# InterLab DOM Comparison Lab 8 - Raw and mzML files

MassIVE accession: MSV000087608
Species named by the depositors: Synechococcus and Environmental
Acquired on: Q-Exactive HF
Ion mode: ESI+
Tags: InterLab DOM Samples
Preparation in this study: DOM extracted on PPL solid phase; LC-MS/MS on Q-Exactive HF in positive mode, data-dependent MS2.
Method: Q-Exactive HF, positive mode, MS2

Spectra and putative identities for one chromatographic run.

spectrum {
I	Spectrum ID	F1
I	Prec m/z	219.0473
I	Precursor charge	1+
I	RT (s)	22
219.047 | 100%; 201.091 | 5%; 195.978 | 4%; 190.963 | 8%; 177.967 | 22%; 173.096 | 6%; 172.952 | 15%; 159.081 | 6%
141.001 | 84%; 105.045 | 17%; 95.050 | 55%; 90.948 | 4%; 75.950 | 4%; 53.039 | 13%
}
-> [M+H]+ of C12H10O2S: Diphenylsulfone, O=S(=O)(c1ccccc1)c1ccccc1, or an isomer much like it. Likely class: Benzene and substituted derivatives. Estimated probability 0.97.
Assigned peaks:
  53.039: C4H5+ (C8H6O2S lost)
  95.050: C6H7O+ (C6H4OS lost)
  141.001: C6H5O2S+ (C6H6 lost)
  159.081: C11H11O+ (COS lost)
  219.047: C12H11O2S+ precursor
Ranked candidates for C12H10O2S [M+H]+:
  Diphenylsulfone, O=S(=O)(c1ccccc1)c1ccccc1 (47%)
  other (53%)

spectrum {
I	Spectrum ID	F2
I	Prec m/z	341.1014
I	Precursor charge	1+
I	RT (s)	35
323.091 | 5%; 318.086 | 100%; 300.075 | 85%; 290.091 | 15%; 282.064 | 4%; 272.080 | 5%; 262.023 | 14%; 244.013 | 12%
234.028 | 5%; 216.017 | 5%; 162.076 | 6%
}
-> Unassigned.

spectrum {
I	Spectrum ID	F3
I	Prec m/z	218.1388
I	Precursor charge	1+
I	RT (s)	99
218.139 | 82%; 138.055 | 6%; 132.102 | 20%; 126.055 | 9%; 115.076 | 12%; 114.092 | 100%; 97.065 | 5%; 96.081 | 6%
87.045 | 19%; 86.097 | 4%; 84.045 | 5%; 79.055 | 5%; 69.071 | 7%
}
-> Composition C10H20NO4+; not identified further. Estimated probability 1.00.
Assigned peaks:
  69.071: C5H9+ (C5H11NO4 lost)
  79.055: C6H7+ (C4H13NO4 lost)
  84.045: C4H6NO+ (C6H14O3 lost)
  86.097: C5H12N+ (C5H8O4 lost)
  87.045: C4H7O2+ (C6H13NO2 lost)
  96.081: C6H10N+ (C4H10O4 lost)
  97.065: C6H9O+ (C4H11NO3 lost)
  114.092: C6H12NO+ (C4H8O3 lost)
  115.076: C6H11O2+ (C4H9NO2 lost)
  132.102: C6H14NO2+ (C4H6O2 lost)
  138.055: C7H8NO2+ (C3H12O2 lost)
  218.139: C10H20NO4+ precursor

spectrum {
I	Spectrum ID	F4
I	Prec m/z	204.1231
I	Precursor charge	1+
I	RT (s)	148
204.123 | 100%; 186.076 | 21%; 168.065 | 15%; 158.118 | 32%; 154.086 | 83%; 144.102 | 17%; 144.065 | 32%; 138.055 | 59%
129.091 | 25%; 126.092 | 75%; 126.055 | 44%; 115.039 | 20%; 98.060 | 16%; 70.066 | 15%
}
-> Composition C9H18NO4+; not identified further. Estimated probability 1.00.
Assigned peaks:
  70.066: C4H8N+ (C5H10O4 lost)
  98.060: C5H8NO+ (C4H10O3 lost)
  115.039: C5H7O3+ (C4H11NO lost)
  126.055: C6H8NO2+ (C3H10O2 lost)
  126.092: C7H12NO+ (C2H6O3 lost)
  129.091: C7H13O2+ (C2H5NO2 lost)
  138.055: C7H8NO2+ (C2H10O2 lost)
  144.065: C6H10NO3+ (C3H8O lost)
  144.102: C7H14NO2+ (C2H4O2 lost)
  154.086: C8H12NO2+ (CH6O2 lost)
  158.118: C8H16NO2+ (CH2O2 lost)
  204.123: C9H18NO4+ precursor

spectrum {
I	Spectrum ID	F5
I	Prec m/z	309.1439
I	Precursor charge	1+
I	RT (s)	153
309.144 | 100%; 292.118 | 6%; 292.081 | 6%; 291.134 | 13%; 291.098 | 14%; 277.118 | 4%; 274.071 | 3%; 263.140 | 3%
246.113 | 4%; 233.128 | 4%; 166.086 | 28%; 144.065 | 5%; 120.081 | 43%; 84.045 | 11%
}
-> Ion C15H21N2O5+, likely [M+H]+ of C15H20N2O5; structure open. Likely class: Carboxylic acids and derivatives. Estimated probability 0.93.
Assigned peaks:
  84.045: C4H6NO+
  120.081: C8H10N+ (C7H11NO5 lost)
  144.065: C6H10NO3+ (C9H11NO2 lost)
  166.086: C9H12NO2+ (C6H9NO3 lost)
  233.128: C13H17N2O2+ (C2H4O3 lost)
  246.113: C14H16NO3+ (CH5NO2 lost)
  263.140: C14H19N2O3+ (CH2O2 lost)
  277.118: C14H17N2O4+ (CH4O lost)
  291.134: C15H19N2O4+ (H2O lost)
  292.118: C15H18NO5+ (NH3 lost)
  309.144: C15H21N2O5+ precursor
Ranked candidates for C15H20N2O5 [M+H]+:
  COC(=O)C(N)CCC(=O)NC(Cc1ccccc1)C(=O)O (in silico) (16%)
  other (84%)

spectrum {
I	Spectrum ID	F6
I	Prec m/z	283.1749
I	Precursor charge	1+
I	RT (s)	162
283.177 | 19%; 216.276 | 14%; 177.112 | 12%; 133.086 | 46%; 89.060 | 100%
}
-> Hexaethylene glycol, C12H26O7, [M+H]+, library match (level 2). SMILES C(COCCO)OCCOCCOCCOCCO. Compound class: Organooxygen compounds.
Assigned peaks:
  89.060: C4H9O2+ (C8H18O5 lost)
  133.086: C6H13O3+ (C6H14O4 lost)
  177.112: C8H17O4+ (C4H10O3 lost)
  283.177: C12H27O7+ precursor

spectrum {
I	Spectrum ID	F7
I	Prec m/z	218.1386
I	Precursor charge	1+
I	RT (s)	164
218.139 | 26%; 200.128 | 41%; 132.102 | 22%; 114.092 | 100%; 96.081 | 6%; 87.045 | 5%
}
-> Composition C10H20NO4+; not identified further. Estimated probability 1.00.
Assigned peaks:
  87.045: C4H7O2+ (C6H13NO2 lost)
  96.081: C6H10N+ (C4H10O4 lost)
  114.092: C6H12NO+ (C4H8O3 lost)
  132.102: C6H14NO2+ (C4H6O2 lost)
  200.128: C10H18NO3+ (H2O lost)
  218.139: C10H20NO4+ precursor

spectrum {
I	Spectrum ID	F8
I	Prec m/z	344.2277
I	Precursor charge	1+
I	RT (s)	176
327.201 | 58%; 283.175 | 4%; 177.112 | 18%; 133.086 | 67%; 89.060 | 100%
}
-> C14H30O8, seen as [M+NH4]+; assigned to heptaethylene glycol, OCCOCCOCCOCCOCCOCCOCCO. Likely class: Organooxygen compounds. Estimated probability 0.96.
Assigned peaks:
  89.060: C4H9O2+
  133.086: C6H13O3+
  177.112: C8H17O4+ (C6H17NO4 lost)
  283.175: C12H27O7+ (C2H7NO lost)
  327.201: C14H31O8+ (NH3 lost)
Ranked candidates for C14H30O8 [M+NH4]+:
  heptaethylene glycol, OCCOCCOCCOCCOCCOCCOCCO (96%)
  other (4%)

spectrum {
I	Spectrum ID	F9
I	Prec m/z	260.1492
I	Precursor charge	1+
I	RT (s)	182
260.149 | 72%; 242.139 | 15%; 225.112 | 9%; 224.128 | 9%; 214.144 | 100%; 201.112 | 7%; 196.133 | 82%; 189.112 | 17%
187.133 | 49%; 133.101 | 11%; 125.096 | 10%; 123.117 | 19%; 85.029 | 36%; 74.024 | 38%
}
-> Ion C12H22NO5+, likely [M+H]+ of C12H21NO5; structure open. Estimated probability 0.94.
Assigned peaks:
  74.024: C2H4NO2+ (C10H18O3 lost)
  85.029: C4H5O2+ (C8H17NO3 lost)
  123.117: C9H15+ (C3H7NO5 lost)
  125.096: C8H13O+ (C4H9NO4 lost)
  133.101: C10H13+ (C2H9NO5 lost)
  187.133: C10H19O3+ (C2H3NO2 lost)
  189.112: C9H17O4+ (C3H5NO lost)
  196.133: C11H18NO2+ (CH2O2 + H2O lost)
  201.112: C10H17O4+ (C2H5NO lost)
  214.144: C11H20NO3+ (CH2O2 lost)
  224.128: C12H18NO3+ (2 H2O lost)
  225.112: C12H17O4+ (H2O + NH3 lost)
  242.139: C12H20NO4+ (H2O lost)
  260.149: C12H22NO5+ precursor

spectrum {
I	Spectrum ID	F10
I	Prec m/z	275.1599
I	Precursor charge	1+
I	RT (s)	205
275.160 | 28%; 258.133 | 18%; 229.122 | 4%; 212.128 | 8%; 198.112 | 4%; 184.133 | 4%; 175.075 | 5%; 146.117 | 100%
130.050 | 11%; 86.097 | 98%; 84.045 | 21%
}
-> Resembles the [M+H]+ spectrum of gamma-Glutamylleucine (CC(C)CC(NC(=O)CCC(N)C(=O)O)C(=O)O, m/z 261.1445); the precursor differs by +CH2. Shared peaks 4, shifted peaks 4. That gives C12H22N2O5 ([M+H]+). Probably one more CH2 (methylated form or homolog); the site is not known. Treat the relationship as a lead only.
Assigned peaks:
  84.045: C4H6NO+ (C8H17NO4 lost)
  86.097: C5H12N+ (C7H11NO5 lost)
  130.050: C5H8NO3+ (C7H15NO2 lost)
  146.117: C7H16NO2+ (C5H7NO3 lost)
  184.133: C10H18NO2+ (C2H5NO3 lost)
  198.112: C10H16NO3+ (C2H7NO2 lost)
  212.128: C11H18NO3+ (CH5NO2 lost)
  258.133: C12H20NO5+ (NH3 lost)
  275.160: C12H23N2O5+ precursor

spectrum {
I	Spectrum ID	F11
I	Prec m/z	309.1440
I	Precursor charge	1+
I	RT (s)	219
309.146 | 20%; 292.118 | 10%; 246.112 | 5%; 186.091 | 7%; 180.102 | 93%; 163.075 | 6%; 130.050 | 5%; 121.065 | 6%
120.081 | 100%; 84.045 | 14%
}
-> Ion C15H21N2O5+, likely [M+H]+ of C15H20N2O5; structure open. Likely class: Carboxylic acids and derivatives. Estimated probability 1.00.
Assigned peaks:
  84.045: C4H6NO+
  120.081: C8H10N+ (C7H11NO5 lost)
  121.065: C8H9O+ (C7H12N2O4 lost)
  130.050: C5H8NO3+ (C10H13NO2 lost)
  163.075: C10H11O2+ (C5H10N2O3 lost)
  180.102: C10H14NO2+ (C5H7NO3 lost)
  186.091: C12H12NO+ (C3H9NO4 lost)
  246.112: C14H16NO3+ (CH5NO2 lost)
  292.118: C15H18NO5+ (NH3 lost)
  309.146: C15H21N2O5+ precursor
Ranked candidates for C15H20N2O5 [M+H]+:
  COC(=O)C(Cc1ccccc1)NC(=O)CCC(N)C(=O)O (in silico) (23%)
  other (77%)

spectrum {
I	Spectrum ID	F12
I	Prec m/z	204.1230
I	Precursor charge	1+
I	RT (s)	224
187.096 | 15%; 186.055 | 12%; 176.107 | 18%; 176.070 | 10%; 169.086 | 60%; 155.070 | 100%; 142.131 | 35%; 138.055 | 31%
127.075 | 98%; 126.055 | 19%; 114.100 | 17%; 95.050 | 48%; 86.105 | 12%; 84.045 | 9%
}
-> Composition C9H18NO4+; not identified further. Estimated probability 0.98.
Assigned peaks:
  95.050: C6H7O+ (C3H11NO3 lost)
  127.075: C7H11O2+ (C2H7NO2 lost)
  155.070: C8H11O3+ (CH7NO lost)
  169.086: C9H13O3+ (H2O + NH3 lost)
  187.096: C9H15O4+ (NH3 lost)

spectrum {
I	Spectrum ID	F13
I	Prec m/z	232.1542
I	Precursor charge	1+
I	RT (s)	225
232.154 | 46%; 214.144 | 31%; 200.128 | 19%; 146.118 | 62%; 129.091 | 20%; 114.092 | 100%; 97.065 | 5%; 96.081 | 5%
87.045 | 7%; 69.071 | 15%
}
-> Composition C11H22NO4+; not identified further. Likely class: Fatty Acyls. Estimated probability 1.00.
Assigned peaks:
  69.071: C5H9+ (C6H13NO4 lost)
  87.045: C4H7O2+ (C7H15NO2 lost)
  96.081: C6H10N+ (C5H12O4 lost)
  97.065: C6H9O+ (C5H13NO3 lost)
  114.092: C6H12NO+ (C5H10O3 lost)
  129.091: C7H13O2+ (C4H9NO2 lost)
  146.118: C7H16NO2+ (C4H6O2 lost)
  200.128: C10H18NO3+ (CH4O lost)
  214.144: C11H20NO3+ (H2O lost)
  232.154: C11H22NO4+ precursor

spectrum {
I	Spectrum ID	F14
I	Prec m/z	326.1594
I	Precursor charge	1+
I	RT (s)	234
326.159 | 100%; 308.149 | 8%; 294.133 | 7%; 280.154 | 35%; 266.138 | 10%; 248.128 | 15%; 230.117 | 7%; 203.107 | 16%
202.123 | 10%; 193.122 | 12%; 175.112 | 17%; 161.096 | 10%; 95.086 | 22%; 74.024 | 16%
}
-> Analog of 3-Pyrrolidineacetic acid, 2-carboxy-4-[(1Z,3E,5R)-5-carboxy-1-methyl-1,3-hexadien-1-yl]-, (2S,3S,4S)- (CC(=CC=CC(C)C(=O)O)C1CNC(C(=O)O)C1CC(=O)O); mass difference +14.0157, +CH2. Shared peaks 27, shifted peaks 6. Likely C16H23NO6, observed as [M+H]+. Probably one more CH2 (methylated form or homolog); the site is not known. The link is tentative.
Assigned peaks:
  95.086: C7H11+
  161.096: C11H13O+ (C5H11NO5 lost)
  175.112: C12H15O+ (C4H9NO5 lost)
  193.122: C12H17O2+ (C4H7NO4 lost)
  202.123: C13H16NO+ (C3H8O5 lost)
  203.107: C13H15O2+ (C3H9NO4 lost)
  230.117: C14H16NO2+ (C2H8O4 lost)
  248.128: C14H18NO3+ (C2H6O3 lost)
  266.138: C14H20NO4+ (C2H4O2 lost)
  280.154: C15H22NO4+ (CH2O2 lost)
  294.133: C15H20NO5+ (CH4O lost)
  308.149: C16H22NO5+ (H2O lost)
  326.159: C16H24NO6+ precursor

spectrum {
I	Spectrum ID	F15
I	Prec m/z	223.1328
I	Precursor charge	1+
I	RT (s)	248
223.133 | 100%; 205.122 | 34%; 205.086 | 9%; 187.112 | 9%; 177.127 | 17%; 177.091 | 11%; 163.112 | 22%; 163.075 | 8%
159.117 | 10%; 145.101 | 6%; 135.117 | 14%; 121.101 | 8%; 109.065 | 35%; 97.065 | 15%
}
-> Composition C13H19O3+; not identified further. Estimated probability 1.00.
Assigned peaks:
  97.065: C6H9O+ (C7H10O2 lost)
  109.065: C7H9O+ (C6H10O2 lost)
  121.101: C9H13+ (C4H6O3 lost)
  135.117: C10H15+ (C3H4O3 lost)
  145.101: C11H13+ (C2H6O3 lost)
  159.117: C12H15+ (CH2O2 + H2O lost)
  163.075: C10H11O2+ (C3H8O lost)
  163.112: C11H15O+ (C2H4O2 lost)
  177.091: C11H13O2+ (C2H6O lost)
  177.127: C12H17O+ (CH2O2 lost)
  187.112: C13H15O+ (2 H2O lost)
  205.122: C13H17O2+ (H2O lost)
  223.133: C13H19O3+ precursor

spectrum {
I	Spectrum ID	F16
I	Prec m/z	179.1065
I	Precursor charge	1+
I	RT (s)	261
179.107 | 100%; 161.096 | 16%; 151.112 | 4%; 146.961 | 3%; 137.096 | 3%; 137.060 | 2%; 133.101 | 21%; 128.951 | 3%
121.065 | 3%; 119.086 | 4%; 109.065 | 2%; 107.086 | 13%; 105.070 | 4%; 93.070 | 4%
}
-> Composition C11H15O2+; not identified further. Estimated probability 1.00.
Assigned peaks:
  93.070: C7H9+ (C4H6O2 lost)
  105.070: C8H9+ (C3H6O2 lost)
  107.086: C8H11+ (C3H4O2 lost)
  109.065: C7H9O+ (C4H6O lost)
  119.086: C9H11+ (C2H4O2 lost)
  121.065: C8H9O+ (C3H6O lost)
  133.101: C10H13+ (CH2O2 lost)
  137.060: C8H9O2+ (C3H6 lost)
  137.096: C9H13O+ (C2H2O lost)
  151.112: C10H15O+ (CO lost)
  161.096: C11H13O+ (H2O lost)
  179.107: C11H15O2+ precursor

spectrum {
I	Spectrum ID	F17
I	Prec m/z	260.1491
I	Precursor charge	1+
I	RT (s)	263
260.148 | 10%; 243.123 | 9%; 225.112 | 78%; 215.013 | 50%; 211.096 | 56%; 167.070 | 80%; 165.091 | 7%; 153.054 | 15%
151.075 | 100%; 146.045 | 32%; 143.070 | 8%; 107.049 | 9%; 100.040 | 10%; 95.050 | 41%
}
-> Composition C12H22NO5+; not identified further. Estimated probability 1.00.
Assigned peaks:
  95.050: C6H7O+ (C6H15NO4 lost)
  107.049: C7H7O+ (C5H15NO4 lost)
  143.070: C7H11O3+ (C5H11NO2 lost)
  151.075: C9H11O2+ (C3H11NO3 lost)
  165.091: C10H13O2+ (C2H9NO3 lost)
  167.070: C9H11O3+ (C3H11NO2 lost)
  211.096: C11H15O4+ (CH7NO lost)
  225.112: C12H17O4+ (H2O + NH3 lost)
  243.123: C12H19O5+ (NH3 lost)
  260.148: C12H22NO5+ precursor

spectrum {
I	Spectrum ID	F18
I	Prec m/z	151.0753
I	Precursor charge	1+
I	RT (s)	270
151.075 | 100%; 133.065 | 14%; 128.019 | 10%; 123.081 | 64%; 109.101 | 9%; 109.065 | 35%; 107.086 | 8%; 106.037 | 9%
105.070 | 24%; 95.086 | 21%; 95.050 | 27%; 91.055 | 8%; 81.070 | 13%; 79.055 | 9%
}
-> Composition C9H11O2+; not identified further. Estimated probability 1.00.
Assigned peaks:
  79.055: C6H7+ (C3H4O2 lost)
  81.070: C6H9+ (C3H2O2 lost)
  91.055: C7H7+ (C2H4O2 lost)
  95.050: C6H7O+ (C3H4O lost)
  95.086: C7H11+ (C2O2 lost)
  105.070: C8H9+ (CH2O2 lost)
  107.086: C8H11+ (CO2 lost)
  109.065: C7H9O+ (C2H2O lost)
  123.081: C8H11O+ (CO lost)
  133.065: C9H9O+ (H2O lost)
  151.075: C9H11O2+ precursor

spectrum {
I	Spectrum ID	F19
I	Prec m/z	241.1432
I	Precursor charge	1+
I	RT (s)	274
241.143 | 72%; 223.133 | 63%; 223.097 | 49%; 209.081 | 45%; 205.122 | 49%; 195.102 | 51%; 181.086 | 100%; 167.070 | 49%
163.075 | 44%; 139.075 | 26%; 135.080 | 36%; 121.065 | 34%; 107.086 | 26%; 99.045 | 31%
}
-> Ion C13H21O4+, likely [M+H]+ of C13H20O4; structure open. Estimated probability 0.93.
Assigned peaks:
  99.045: C5H7O2+ (C8H14O2 lost)
  107.086: C8H11+ (C5H10O4 lost)
  121.065: C8H9O+ (C5H12O3 lost)
  135.080: C9H11O+ (C4H10O3 lost)
  139.075: C8H11O2+ (C5H10O2 lost)
  163.075: C10H11O2+ (C3H10O2 lost)
  167.070: C9H11O3+ (C4H10O lost)
  181.086: C10H13O3+ (C3H8O lost)
  195.102: C11H15O3+ (C2H6O lost)
  205.122: C13H17O2+ (2 H2O lost)
  223.133: C13H19O3+ (H2O lost)
  241.143: C13H21O4+ precursor

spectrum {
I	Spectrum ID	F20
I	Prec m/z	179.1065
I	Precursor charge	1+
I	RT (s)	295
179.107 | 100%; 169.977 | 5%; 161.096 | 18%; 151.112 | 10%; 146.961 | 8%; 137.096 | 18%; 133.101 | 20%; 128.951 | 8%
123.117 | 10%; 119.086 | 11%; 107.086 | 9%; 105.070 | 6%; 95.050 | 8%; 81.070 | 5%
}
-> Composition C11H15O2+; not identified further. Estimated probability 1.00.
Assigned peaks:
  81.070: C6H9+ (C5H6O2 lost)
  95.050: C6H7O+ (C5H8O lost)
  105.070: C8H9+ (C3H6O2 lost)
  107.086: C8H11+ (C3H4O2 lost)
  119.086: C9H11+ (C2H4O2 lost)
  123.117: C9H15+ (C2O2 lost)
  133.101: C10H13+ (CH2O2 lost)
  137.096: C9H13O+ (C2H2O lost)
  151.112: C10H15O+ (CO lost)
  161.096: C11H13O+ (H2O lost)
  179.107: C11H15O2+ precursor

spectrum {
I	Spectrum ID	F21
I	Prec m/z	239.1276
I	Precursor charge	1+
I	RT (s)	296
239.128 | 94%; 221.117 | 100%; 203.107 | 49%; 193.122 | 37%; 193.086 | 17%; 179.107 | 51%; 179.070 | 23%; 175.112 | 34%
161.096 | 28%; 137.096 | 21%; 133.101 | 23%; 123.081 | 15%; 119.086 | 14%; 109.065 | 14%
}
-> Composition C13H19O4+; not identified further. Estimated probability 1.00.
Assigned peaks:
  109.065: C7H9O+ (C6H10O3 lost)
  119.086: C9H11+ (C4H8O4 lost)
  123.081: C8H11O+ (C5H8O3 lost)
  133.101: C10H13+ (C3H6O4 lost)
  137.096: C9H13O+ (C4H6O3 lost)
  161.096: C11H13O+ (C2H6O3 lost)
  175.112: C12H15O+ (CH2O2 + H2O lost)
  179.070: C10H11O3+ (C3H8O lost)
  179.107: C11H15O2+ (C2H4O2 lost)
  193.086: C11H13O3+ (C2H6O lost)
  193.122: C12H17O2+ (CH2O2 lost)
  203.107: C13H15O2+ (2 H2O lost)
  221.117: C13H17O3+ (H2O lost)
  239.128: C13H19O4+ precursor

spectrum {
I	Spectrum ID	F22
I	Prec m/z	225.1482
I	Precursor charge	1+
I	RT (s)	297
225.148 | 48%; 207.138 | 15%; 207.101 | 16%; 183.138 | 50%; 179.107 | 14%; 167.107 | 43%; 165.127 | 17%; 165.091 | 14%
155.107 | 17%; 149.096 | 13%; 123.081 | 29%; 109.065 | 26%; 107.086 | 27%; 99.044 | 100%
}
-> Composition C13H21O3+; not identified further. Estimated probability 1.00.
Assigned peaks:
  99.044: C5H7O2+ (C8H14O lost)
  107.086: C8H11+ (C5H10O3 lost)
  109.065: C7H9O+ (C6H12O2 lost)
  123.081: C8H11O+ (C5H10O2 lost)
  149.096: C10H13O+ (C3H8O2 lost)
  155.107: C9H15O2+ (C4H6O lost)
  165.091: C10H13O2+ (C3H8O lost)
  165.127: C11H17O+ (C2H4O2 lost)
  167.107: C10H15O2+ (C3H6O lost)
  179.107: C11H15O2+ (C2H6O lost)
  183.138: C11H19O2+ (C2H2O lost)
  207.138: C13H19O2+ (H2O lost)
  225.148: C13H21O3+ precursor

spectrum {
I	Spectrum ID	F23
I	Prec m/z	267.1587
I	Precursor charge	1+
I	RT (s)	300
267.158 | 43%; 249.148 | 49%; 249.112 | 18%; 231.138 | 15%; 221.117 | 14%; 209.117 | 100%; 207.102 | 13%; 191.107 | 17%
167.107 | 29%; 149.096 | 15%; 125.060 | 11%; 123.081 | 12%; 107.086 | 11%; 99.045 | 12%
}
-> Composition C15H23O4+; not identified further. Estimated probability 1.00.
Assigned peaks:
  99.045: C5H7O2+ (C10H16O2 lost)
  107.086: C8H11+ (C7H12O4 lost)
  123.081: C8H11O+ (C7H12O3 lost)
  125.060: C7H9O2+ (C8H14O2 lost)
  149.096: C10H13O+ (C5H10O3 lost)
  167.107: C10H15O2+ (C5H8O2 lost)
  191.107: C12H15O2+ (C3H8O2 lost)
  207.102: C12H15O3+ (C3H8O lost)
  209.117: C12H17O3+ (C3H6O lost)
  221.117: C13H17O3+ (C2H6O lost)
  231.138: C15H19O2+ (2 H2O lost)
  249.148: C15H21O3+ (H2O lost)
  267.158: C15H23O4+ precursor

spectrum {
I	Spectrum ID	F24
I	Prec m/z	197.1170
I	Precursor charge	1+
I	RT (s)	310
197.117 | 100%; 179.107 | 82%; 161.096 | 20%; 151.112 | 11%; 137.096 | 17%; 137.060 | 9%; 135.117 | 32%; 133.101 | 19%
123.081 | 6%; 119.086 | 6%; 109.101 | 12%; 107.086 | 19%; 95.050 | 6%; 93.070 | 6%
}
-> Level 2: Loliolide | C11H16O3 | [M+H]+ | CC1(C)CC(O)CC2(C)OC(=O)C=C12. Class: Organoheterocyclic compounds / Benzofurans.
Assigned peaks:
  93.070: C7H9+ (C4H8O3 lost)
  95.050: C6H7O+ (C5H10O2 lost)
  107.086: C8H11+ (C3H6O3 lost)
  109.101: C8H13+ (C3H4O3 lost)
  119.086: C9H11+ (C2H6O3 lost)
  123.081: C8H11O+ (C3H6O2 lost)
  133.101: C10H13+ (CH2O2 + H2O lost)
  135.117: C10H15+ (CH2O3 lost)
  137.060: C8H9O2+ (C3H8O lost)
  137.096: C9H13O+ (C2H4O2 lost)
  151.112: C10H15O+ (CH2O2 lost)
  161.096: C11H13O+ (2 H2O lost)
  179.107: C11H15O2+ (H2O lost)
  197.117: C11H17O3+ precursor

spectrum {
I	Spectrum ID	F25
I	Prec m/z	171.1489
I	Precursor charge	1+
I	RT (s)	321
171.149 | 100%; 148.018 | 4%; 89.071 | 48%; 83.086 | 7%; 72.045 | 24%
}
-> Ion C9H19N2O+, likely [M+H]+ of C9H18N2O; structure open. Estimated probability 0.92.
Assigned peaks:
  72.045: C3H6NO+ (C6H13N lost)
  83.086: C6H11+ (C3H8N2O lost)
  89.071: C3H9N2O+ (C6H10 lost)
  171.149: C9H19N2O+ precursor
Ranked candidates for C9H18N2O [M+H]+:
  3-Cyclohexyl-1,1-dimethylurea, CN(C)C(=O)NC1CCCCC1 (32%)
  other (68%)

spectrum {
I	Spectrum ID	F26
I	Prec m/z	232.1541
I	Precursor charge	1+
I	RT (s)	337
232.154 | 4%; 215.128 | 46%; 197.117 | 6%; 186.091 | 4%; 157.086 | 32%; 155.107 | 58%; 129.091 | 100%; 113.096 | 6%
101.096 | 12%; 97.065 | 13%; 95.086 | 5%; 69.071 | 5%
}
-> Composition C11H22NO4+; not identified further. Estimated probability 1.00.
Assigned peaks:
  69.071: C5H9+ (C6H13NO4 lost)
  95.086: C7H11+ (C4H11NO4 lost)
  97.065: C6H9O+ (C5H13NO3 lost)
  101.096: C6H13O+ (C5H9NO3 lost)
  113.096: C7H13O+ (C4H9NO3 lost)
  129.091: C7H13O2+ (C4H9NO2 lost)
  155.107: C9H15O2+ (C2H7NO2 lost)
  157.086: C8H13O3+ (C3H9NO lost)
  197.117: C11H17O3+ (H2O + NH3 lost)
  215.128: C11H19O4+ (NH3 lost)
  232.154: C11H22NO4+ precursor

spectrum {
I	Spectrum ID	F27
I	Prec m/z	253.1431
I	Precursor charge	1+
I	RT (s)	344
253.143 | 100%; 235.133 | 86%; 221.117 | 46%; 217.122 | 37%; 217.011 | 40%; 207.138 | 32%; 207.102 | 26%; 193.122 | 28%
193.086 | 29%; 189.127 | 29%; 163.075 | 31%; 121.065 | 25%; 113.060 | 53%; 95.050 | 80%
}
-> Composition C14H21O4+; not identified further. Estimated probability 1.00.
Assigned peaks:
  95.050: C6H7O+ (C8H14O3 lost)
  113.060: C6H9O2+ (C8H12O2 lost)
  121.065: C8H9O+ (C6H12O3 lost)
  163.075: C10H11O2+ (C4H10O2 lost)
  189.127: C13H17O+ (CH2O2 + H2O lost)
  193.086: C11H13O3+ (C3H8O lost)
  193.122: C12H17O2+ (C2H4O2 lost)
  207.102: C12H15O3+ (C2H6O lost)
  207.138: C13H19O2+ (CH2O2 lost)
  217.122: C14H17O2+ (2 H2O lost)
  221.117: C13H17O3+ (CH4O lost)
  235.133: C14H19O3+ (H2O lost)
  253.143: C14H21O4+ precursor

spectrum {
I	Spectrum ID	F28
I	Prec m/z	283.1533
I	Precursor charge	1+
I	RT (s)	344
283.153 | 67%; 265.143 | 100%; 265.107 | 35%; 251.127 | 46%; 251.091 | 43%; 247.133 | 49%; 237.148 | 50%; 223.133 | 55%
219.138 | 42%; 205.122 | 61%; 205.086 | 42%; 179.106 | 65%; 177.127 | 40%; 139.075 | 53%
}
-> Ion C15H23O5+, likely [M+H]+ of C15H22O5; structure open. Estimated probability 1.00.
Assigned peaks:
  139.075: C8H11O2+ (C7H12O3 lost)
  177.127: C12H17O+ (C3H6O4 lost)
  179.106: C11H15O2+ (C4H8O3 lost)
  205.086: C12H13O3+ (C3H10O2 lost)
  205.122: C13H17O2+ (C2H6O3 lost)
  219.138: C14H19O2+ (CH2O2 + H2O lost)
  223.133: C13H19O3+ (C2H4O2 lost)
  237.148: C14H21O3+ (CH2O2 lost)
  247.133: C15H19O3+ (2 H2O lost)
  251.127: C14H19O4+ (CH4O lost)
  265.143: C15H21O4+ (H2O lost)
  283.153: C15H23O5+ precursor
Ranked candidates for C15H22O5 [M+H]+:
  artemisinin, CC1CCC2C(C)C(=O)OC3OC4(C)CCC1C32OO4 (44%)
  CCC1C(=O)OC2OC3(C)CCC4CCCC1C42OO3 (12%)
  3,4-dimethyl-5-carboxyethyl-2-furanhexanoic acid, Cc1c(CCCCCC(=O)O)oc(CCC(=O)O)c1C (10%)
  CC1CCC2C3(COC4OC5(C)CCC1C42OO5)CO3 (9%)
  CC1COC2OC3(C)CCC4C(C)C(=O)CC1C24OO3 (4%)
  other (21%)

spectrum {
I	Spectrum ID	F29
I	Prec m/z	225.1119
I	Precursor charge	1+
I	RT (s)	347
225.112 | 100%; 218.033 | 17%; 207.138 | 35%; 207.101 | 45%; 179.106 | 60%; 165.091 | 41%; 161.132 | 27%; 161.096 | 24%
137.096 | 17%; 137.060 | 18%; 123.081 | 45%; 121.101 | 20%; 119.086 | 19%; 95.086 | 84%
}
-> Ion C12H17O4+, likely [M+H]+ of C12H16O4; structure open. Estimated probability 0.87.
Assigned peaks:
  95.086: C7H11+ (C5H6O4 lost)
  119.086: C9H11+ (C3H6O4 lost)
  121.101: C9H13+ (C3H4O4 lost)
  123.081: C8H11O+ (C4H6O3 lost)
  137.060: C8H9O2+ (C4H8O2 lost)
  137.096: C9H13O+ (C3H4O3 lost)
  161.096: C11H13O+ (CH2O2 + H2O lost)
  165.091: C10H13O2+ (C2H4O2 lost)
  179.106: C11H15O2+ (CH2O2 lost)
  207.101: C12H15O3+ (H2O lost)
  225.112: C12H17O4+ precursor

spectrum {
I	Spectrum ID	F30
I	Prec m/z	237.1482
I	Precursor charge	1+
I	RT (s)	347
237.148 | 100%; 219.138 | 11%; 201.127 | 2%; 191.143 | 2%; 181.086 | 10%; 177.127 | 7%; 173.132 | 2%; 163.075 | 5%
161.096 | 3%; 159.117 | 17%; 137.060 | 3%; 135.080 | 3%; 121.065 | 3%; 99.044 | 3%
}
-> Composition C14H21O3+; not identified further. Estimated probability 1.00.
Assigned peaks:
  99.044: C5H7O2+ (C9H14O lost)
  121.065: C8H9O+ (C6H12O2 lost)
  135.080: C9H11O+ (C5H10O2 lost)
  137.060: C8H9O2+ (C6H12O lost)
  159.117: C12H15+ (C2H6O3 lost)
  161.096: C11H13O+ (C3H8O2 lost)
  163.075: C10H11O2+ (C4H10O lost)
  173.132: C13H17+ (CH2O2 + H2O lost)
  177.127: C12H17O+ (C2H4O2 lost)
  181.086: C10H13O3+ (C4H8 lost)
  191.143: C13H19O+ (CH2O2 lost)
  201.127: C14H17O+ (2 H2O lost)
  219.138: C14H19O2+ (H2O lost)
  237.148: C14H21O3+ precursor

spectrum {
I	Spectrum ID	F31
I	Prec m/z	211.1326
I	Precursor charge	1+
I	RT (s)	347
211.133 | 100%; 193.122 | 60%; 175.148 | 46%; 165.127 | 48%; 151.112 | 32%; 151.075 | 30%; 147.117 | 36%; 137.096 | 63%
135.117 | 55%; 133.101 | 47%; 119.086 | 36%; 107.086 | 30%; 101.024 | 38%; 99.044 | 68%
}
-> Composition C12H19O3+; not identified further. Estimated probability 0.99.
Assigned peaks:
  99.044: C5H7O2+ (C7H12O lost)
  101.024: C4H5O3+ (C8H14 lost)
  107.086: C8H11+ (C4H8O3 lost)
  119.086: C9H11+ (C3H8O3 lost)
  133.101: C10H13+ (C2H6O3 lost)
  135.117: C10H15+ (C2H4O3 lost)
  137.096: C9H13O+ (C3H6O2 lost)
  147.117: C11H15+ (CH2O2 + H2O lost)
  151.075: C9H11O2+ (C3H8O lost)
  151.112: C10H15O+ (C2H4O2 lost)
  165.127: C11H17O+ (CH2O2 lost)
  193.122: C12H17O2+ (H2O lost)
  211.133: C12H19O3+ precursor

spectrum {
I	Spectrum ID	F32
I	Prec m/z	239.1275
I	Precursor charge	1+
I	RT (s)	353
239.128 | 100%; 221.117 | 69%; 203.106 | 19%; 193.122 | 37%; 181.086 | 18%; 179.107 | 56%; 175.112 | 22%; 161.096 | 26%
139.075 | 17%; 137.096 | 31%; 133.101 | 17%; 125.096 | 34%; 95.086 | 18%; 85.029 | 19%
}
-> Composition C13H19O4+; not identified further. Estimated probability 0.99.
Assigned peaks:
  85.029: C4H5O2+ (C9H14O2 lost)
  95.086: C7H11+ (C6H8O4 lost)
  125.096: C8H13O+ (C5H6O3 lost)
  133.101: C10H13+ (C3H6O4 lost)
  137.096: C9H13O+ (C4H6O3 lost)
  139.075: C8H11O2+ (C5H8O2 lost)
  161.096: C11H13O+ (C2H6O3 lost)
  175.112: C12H15O+ (CH2O2 + H2O lost)
  179.107: C11H15O2+ (C2H4O2 lost)
  181.086: C10H13O3+ (C3H6O lost)
  193.122: C12H17O2+ (CH2O2 lost)
  203.106: C13H15O2+ (2 H2O lost)
  221.117: C13H17O3+ (H2O lost)
  239.128: C13H19O4+ precursor

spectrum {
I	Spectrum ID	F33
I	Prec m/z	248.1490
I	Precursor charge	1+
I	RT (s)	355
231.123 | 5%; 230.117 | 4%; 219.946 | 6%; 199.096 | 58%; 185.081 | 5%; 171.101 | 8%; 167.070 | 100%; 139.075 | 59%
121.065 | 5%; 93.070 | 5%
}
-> Ion C11H22NO5+, likely [M+NH4]+ of C11H18O5; structure open. Likely class: Keto acids and derivatives. Estimated probability 0.99.
Assigned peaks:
  93.070: C7H9+ (C4H13NO5 lost)
  121.065: C8H9O+ (C3H13NO4 lost)
  139.075: C8H11O2+ (C3H11NO3 lost)
  167.070: C9H11O3+ (C2H11NO2 lost)
  171.101: C9H15O3+ (C2H7NO2 lost)
  185.081: C9H13O4+ (C2H9NO lost)
  199.096: C10H15O4+ (CH7NO lost)
  231.123: C11H19O5+ (NH3 lost)
